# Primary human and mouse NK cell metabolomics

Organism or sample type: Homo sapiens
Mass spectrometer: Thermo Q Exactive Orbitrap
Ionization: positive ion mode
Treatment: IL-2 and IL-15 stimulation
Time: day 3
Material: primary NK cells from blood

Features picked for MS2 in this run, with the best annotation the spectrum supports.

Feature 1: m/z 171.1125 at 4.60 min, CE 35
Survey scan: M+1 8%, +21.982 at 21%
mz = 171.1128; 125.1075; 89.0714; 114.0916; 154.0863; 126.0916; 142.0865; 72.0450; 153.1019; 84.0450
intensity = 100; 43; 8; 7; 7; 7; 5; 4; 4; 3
Composition C8H15N2O2+; not identified further. Confidence 0.99.
Peaks:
  72.0450 C3H6NO+
  84.0450 C4H6NO+
  89.0714 C3H9N2O+
  114.0916 C6H12NO+
  125.1075 C7H13N2+
  126.0916 C7H12NO+
  142.0865 C7H12NO2+
  153.1019 C8H13N2O+
  154.0863 C8H12NO2+
  171.1128 precursor

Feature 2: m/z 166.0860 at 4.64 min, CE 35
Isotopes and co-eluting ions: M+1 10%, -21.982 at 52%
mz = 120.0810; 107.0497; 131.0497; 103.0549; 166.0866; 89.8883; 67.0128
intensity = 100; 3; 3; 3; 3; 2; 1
Best structure, with high confidence: Phenylalanine, NC(Cc1ccccc1)C(=O)O (C9H11NO2, [M+H]+). Class: Carboxylic acids and derivatives. Confidence 0.94.
Peaks:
  120.0810 C8H10N+ phenylalanine immonium
  166.0866 precursor
Candidates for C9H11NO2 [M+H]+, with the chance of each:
  Phenylalanine, NC(Cc1ccccc1)C(=O)O (94%)
  none of these (6%)

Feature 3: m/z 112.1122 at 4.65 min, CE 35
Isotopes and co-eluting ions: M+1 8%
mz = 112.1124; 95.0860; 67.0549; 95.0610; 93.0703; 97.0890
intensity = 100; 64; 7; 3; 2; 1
Composition C7H14N+; not identified further. Confidence 1.00.
Peaks:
  67.0549 C5H7+
  95.0860 C7H11+
  112.1124 precursor

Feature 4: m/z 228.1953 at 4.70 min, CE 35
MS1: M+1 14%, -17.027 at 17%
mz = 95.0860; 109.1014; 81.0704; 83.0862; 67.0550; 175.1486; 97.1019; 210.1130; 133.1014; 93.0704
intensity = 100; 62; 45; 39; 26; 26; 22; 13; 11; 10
Composition C13H26NO2+; not identified further. Confidence 1.00.
Peaks:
  67.0550 C5H7+
  81.0704 C6H9+
  83.0862 C6H11+
  93.0704 C7H9+
  95.0860 C7H11+
  97.1019 C7H13+
  109.1014 C8H13+
  133.1014 C10H13+
  175.1486 C13H19+

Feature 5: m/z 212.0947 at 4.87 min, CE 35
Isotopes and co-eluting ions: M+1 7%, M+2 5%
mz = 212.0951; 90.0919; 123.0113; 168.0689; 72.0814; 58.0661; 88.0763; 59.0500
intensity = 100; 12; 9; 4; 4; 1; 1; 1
Composition C7H18NO4S+; not identified further. Class: Organic sulfonic acids and derivatives. Confidence 1.00.
Peaks:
  58.0661 C3H8N+
  59.0500 C3H7O+
  72.0814 C4H10N+
  88.0763 C4H10NO+
  90.0919 C4H12NO+
  123.0113 C3H7O3S+
  168.0689 C5H14NO3S+
  212.0951 precursor

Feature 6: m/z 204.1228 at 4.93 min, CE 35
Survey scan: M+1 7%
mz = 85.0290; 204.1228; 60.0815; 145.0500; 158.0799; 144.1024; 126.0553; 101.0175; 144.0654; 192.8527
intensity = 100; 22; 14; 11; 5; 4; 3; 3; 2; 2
Composition C9H18NO4+; not identified further. Class: Carboxylic acids and derivatives. Confidence 1.00.
Peaks:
  60.0815 C3H10N+
  85.0290 C4H5O2+
  144.1024 C7H14NO2+
  145.0500 C6H9O4+
  204.1228 precursor

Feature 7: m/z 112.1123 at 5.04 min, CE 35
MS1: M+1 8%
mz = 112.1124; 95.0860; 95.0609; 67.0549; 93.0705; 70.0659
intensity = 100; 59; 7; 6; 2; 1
Composition C7H14N+; not identified further. Confidence 1.00.
Peaks:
  67.0549 C5H7+
  95.0860 C7H11+
  112.1124 precursor

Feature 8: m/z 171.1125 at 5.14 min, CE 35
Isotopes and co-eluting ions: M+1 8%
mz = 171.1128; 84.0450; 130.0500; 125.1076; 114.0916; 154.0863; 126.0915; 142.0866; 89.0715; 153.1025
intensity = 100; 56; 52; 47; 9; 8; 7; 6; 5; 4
Ion C8H15N2O2+, likely [M+H]+ of C8H14N2O2; structure open. Class: Carboxylic acids and derivatives. Confidence 0.94.
Peaks:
  84.0450 C4H6NO+
  89.0715 C3H9N2O+
  114.0916 C6H12NO+
  125.1076 C7H13N2+
  126.0915 C7H12NO+
  142.0866 C7H12NO2+
  153.1025 C8H13N2O+
  154.0863 C8H12NO2+
  171.1128 precursor
Candidates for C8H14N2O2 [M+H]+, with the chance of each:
  2-(2-cyanoethylamino)-3-methylbutanoic acid, CC(C)C(NCCC#N)C(=O)O (7%)
  CC1=NCCCCC(C(=O)O)N1 (6%)
  none of these (87%)

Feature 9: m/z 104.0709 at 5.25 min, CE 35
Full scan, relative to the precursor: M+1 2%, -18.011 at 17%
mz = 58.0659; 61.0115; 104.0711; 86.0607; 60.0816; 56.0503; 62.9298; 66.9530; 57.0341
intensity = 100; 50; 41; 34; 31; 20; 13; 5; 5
Composition C4H10NO2+; not identified further. Class: Carboxylic acids and derivatives. Confidence 1.00.
Peaks:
  56.0503 C3H6N+
  57.0341 C3H5O+
  58.0659 C3H8N+
  60.0816 C3H10N+
  86.0607 C4H8NO+
  104.0711 precursor

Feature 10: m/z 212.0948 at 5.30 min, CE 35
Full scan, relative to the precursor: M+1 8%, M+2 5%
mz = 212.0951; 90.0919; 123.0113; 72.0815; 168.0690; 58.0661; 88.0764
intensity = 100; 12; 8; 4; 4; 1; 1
Composition C7H18NO4S+; not identified further. Class: Organic sulfonic acids and derivatives. Confidence 1.00.
Peaks:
  58.0661 C3H8N+
  72.0815 C4H10N+
  88.0764 C4H10NO+
  90.0919 C4H12NO+
  123.0113 C3H7O3S+
  168.0690 C5H14NO3S+
  212.0951 precursor

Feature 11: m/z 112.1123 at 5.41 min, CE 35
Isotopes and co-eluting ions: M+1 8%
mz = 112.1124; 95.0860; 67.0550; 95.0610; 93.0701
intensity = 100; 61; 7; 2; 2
Composition C7H14N+; not identified further. Confidence 1.00.
Peaks:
  67.0550 C5H7+
  95.0860 C7H11+
  112.1124 precursor

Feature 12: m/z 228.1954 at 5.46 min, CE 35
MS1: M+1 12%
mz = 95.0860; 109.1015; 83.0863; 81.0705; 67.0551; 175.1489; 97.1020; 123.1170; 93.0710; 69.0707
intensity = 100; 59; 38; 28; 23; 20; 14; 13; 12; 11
Composition C13H26NO2+; not identified further. Confidence 1.00.
Peaks:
  67.0551 C5H7+
  69.0707 C5H9+
  81.0705 C6H9+
  83.0863 C6H11+
  93.0710 C7H9+
  95.0860 C7H11+
  97.1020 C7H13+
  109.1015 C8H13+
  123.1170 C9H15+
  175.1489 C13H19+

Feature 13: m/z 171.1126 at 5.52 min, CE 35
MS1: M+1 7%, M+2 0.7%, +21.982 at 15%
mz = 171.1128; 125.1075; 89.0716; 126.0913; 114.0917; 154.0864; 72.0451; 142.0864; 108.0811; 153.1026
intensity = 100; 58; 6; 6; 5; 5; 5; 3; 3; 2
Composition C8H15N2O2+; not identified further. Confidence 0.99.
Peaks:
  72.0451 C3H6NO+
  89.0716 C3H9N2O+
  108.0811 C7H10N+
  114.0917 C6H12NO+
  125.1075 C7H13N2+
  126.0913 C7H12NO+
  142.0864 C7H12NO2+
  154.0864 C8H12NO2+
  171.1128 precursor

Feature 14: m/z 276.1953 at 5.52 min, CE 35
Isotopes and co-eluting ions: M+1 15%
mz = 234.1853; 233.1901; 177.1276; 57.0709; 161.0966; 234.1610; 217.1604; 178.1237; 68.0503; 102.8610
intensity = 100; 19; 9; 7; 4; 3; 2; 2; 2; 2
Composition C17H26NO2+; not identified further. Confidence 0.93.
Peaks:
  57.0709 C4H9+
  177.1276 C12H17O+
  233.1901 C16H25O+
  234.1853 C15H24NO+
Candidates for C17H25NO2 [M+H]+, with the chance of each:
  CC(C)(C)c1cc(C2CC(=O)N2)cc(C(C)(C)C)c1O (in silico) (10%)
  3-(3,5-ditert-butyl-2-hydroxyphenyl)prop-2-enamide, CC(C)(C)c1cc(C=CC(N)=O)c(O)c(C(C)(C)C)c1 (3%)
  none of these (87%)

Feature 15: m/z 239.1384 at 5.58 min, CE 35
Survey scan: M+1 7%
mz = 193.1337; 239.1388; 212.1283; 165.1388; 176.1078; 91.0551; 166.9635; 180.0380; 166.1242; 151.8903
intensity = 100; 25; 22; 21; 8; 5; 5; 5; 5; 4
Composition C12H19N2O3+; not identified further. Class: Carboxylic acids and derivatives. Confidence 0.98.
Peaks:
  91.0551 C7H7+
  165.1388 C10H17N2+
  166.1242 C10H16NO+
  176.1078 C11H14NO+
  193.1337 C11H17N2O+
  212.1283 C11H18NO3+
  239.1388 precursor
Candidates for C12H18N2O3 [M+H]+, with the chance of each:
  O=C(O)C1C2CNCC(C2)C2CCCC(=O)N21 (4%)
  2-amino-6-(2-formyl-5-methylpyrrol-1-yl)hexanoic acid, Cc1ccc(C=O)n1CCCCC(N)C(=O)O (in silico) (4%)
  O=C(O)C1CC2(CN1)CC1(CCCC1)NC2=O (3%)
  none of these (89%)

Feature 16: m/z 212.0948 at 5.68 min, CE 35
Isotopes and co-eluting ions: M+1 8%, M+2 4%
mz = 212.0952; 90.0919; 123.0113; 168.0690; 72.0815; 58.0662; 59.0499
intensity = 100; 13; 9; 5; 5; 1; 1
Composition C7H18NO4S+; not identified further. Class: Organic sulfonic acids and derivatives. Confidence 1.00.
Peaks:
  58.0662 C3H8N+
  59.0499 C3H7O+
  72.0815 C4H10N+
  90.0919 C4H12NO+
  123.0113 C3H7O3S+
  168.0690 C5H14NO3S+
  212.0952 precursor

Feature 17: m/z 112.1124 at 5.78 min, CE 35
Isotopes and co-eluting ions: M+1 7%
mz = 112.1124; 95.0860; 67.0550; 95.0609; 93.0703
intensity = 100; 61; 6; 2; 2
Composition C7H14N+; not identified further. Confidence 1.00.
Peaks:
  67.0550 C5H7+
  95.0860 C7H11+
  112.1124 precursor

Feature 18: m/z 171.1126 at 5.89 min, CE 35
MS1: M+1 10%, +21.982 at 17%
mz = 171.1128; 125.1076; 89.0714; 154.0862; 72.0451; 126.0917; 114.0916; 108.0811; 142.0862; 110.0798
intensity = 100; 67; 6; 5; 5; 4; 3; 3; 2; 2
Composition C8H15N2O2+; not identified further. Confidence 0.99.
Peaks:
  72.0451 C3H6NO+
  89.0714 C3H9N2O+
  108.0811 C7H10N+
  114.0916 C6H12NO+
  125.1076 C7H13N2+
  126.0917 C7H12NO+
  154.0862 C8H12NO2+
  171.1128 precursor

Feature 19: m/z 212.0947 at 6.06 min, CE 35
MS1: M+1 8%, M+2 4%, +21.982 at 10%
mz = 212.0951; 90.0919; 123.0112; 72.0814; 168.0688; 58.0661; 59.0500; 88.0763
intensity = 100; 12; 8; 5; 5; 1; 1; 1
Composition C7H18NO4S+; not identified further. Class: Organic sulfonic acids and derivatives. Confidence 1.00.
Peaks:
  58.0661 C3H8N+
  59.0500 C3H7O+
  72.0814 C4H10N+
  88.0763 C4H10NO+
  90.0919 C4H12NO+
  123.0112 C3H7O3S+
  168.0688 C5H14NO3S+
  212.0951 precursor

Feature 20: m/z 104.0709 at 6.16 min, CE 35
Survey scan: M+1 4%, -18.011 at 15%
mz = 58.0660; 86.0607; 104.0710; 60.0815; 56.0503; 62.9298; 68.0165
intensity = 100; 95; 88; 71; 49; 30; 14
Ion C4H10NO2+, likely [M+H]+ of C4H9NO2; structure open. Confidence 0.85.
Peaks:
  56.0503 C3H6N+
  58.0660 C3H8N+
  60.0815 C3H10N+
  86.0607 C4H8NO+
  104.0710 precursor

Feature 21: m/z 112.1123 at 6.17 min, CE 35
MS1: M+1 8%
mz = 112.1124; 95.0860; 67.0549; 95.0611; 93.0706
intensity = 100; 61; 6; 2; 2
Composition C7H14N+; not identified further. Confidence 1.00.
Peaks:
  67.0549 C5H7+
  95.0860 C7H11+
  112.1124 precursor

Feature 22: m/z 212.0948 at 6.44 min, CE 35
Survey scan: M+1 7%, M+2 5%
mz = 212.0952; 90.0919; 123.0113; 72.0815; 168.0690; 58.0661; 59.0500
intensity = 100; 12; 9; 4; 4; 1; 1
Composition C7H18NO4S+; not identified further. Class: Organic sulfonic acids and derivatives. Confidence 1.00.
Peaks:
  58.0661 C3H8N+
  59.0500 C3H7O+
  72.0815 C4H10N+
  90.0919 C4H12NO+
  123.0113 C3H7O3S+
  168.0690 C5H14NO3S+
  212.0952 precursor

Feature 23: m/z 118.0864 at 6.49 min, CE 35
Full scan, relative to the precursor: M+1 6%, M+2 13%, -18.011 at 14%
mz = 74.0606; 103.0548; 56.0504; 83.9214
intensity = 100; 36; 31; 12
Composition C5H12NO2+; not identified further. Confidence 0.96.
Peaks:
  56.0504 C3H6N+
  74.0606 C3H8NO+

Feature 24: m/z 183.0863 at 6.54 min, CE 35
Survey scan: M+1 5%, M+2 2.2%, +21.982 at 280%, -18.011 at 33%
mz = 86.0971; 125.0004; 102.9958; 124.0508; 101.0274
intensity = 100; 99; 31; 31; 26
Not annotated.

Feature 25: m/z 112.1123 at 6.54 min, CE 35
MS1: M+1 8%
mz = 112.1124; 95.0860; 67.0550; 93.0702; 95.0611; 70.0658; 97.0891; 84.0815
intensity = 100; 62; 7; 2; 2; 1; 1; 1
Composition C7H14N+; not identified further. Confidence 1.00.
Peaks:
  67.0550 C5H7+
  95.0860 C7H11+
  112.1124 precursor

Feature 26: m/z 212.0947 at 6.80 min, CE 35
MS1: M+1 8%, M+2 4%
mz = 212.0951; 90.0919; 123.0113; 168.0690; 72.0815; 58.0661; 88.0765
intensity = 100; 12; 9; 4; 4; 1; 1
Composition C7H18NO4S+; not identified further. Class: Organic sulfonic acids and derivatives. Confidence 1.00.
Peaks:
  58.0661 C3H8N+
  72.0815 C4H10N+
  88.0765 C4H10NO+
  90.0919 C4H12NO+
  123.0113 C3H7O3S+
  168.0690 C5H14NO3S+
  212.0951 precursor

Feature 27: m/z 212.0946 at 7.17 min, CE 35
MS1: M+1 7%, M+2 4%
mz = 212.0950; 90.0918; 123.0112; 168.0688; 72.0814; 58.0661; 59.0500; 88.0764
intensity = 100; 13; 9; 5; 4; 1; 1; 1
Composition C7H18NO4S+; not identified further. Class: Organic sulfonic acids and derivatives. Confidence 1.00.
Peaks:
  58.0661 C3H8N+
  59.0500 C3H7O+
  72.0814 C4H10N+
  88.0764 C4H10NO+
  90.0918 C4H12NO+
  123.0112 C3H7O3S+
  168.0688 C5H14NO3S+
  212.0950 precursor

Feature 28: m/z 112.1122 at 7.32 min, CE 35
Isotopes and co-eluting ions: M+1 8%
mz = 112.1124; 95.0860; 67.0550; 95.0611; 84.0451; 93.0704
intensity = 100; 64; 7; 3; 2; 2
Composition C7H14N+; not identified further. Confidence 1.00.
Peaks:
  67.0550 C5H7+
  95.0860 C7H11+
  112.1124 precursor

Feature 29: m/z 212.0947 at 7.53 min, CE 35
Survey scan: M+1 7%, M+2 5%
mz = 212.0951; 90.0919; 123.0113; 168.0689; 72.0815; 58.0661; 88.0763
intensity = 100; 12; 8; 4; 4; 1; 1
Composition C7H18NO4S+; not identified further. Class: Organic sulfonic acids and derivatives. Confidence 1.00.
Peaks:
  58.0661 C3H8N+
  72.0815 C4H10N+
  88.0763 C4H10NO+
  90.0919 C4H12NO+
  123.0113 C3H7O3S+
  168.0689 C5H14NO3S+
  212.0951 precursor

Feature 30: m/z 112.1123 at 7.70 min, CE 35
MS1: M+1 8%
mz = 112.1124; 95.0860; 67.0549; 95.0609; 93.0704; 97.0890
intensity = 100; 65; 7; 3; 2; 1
Composition C7H14N+; not identified further. Confidence 1.00.
Peaks:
  67.0549 C5H7+
  95.0860 C7H11+
  112.1124 precursor
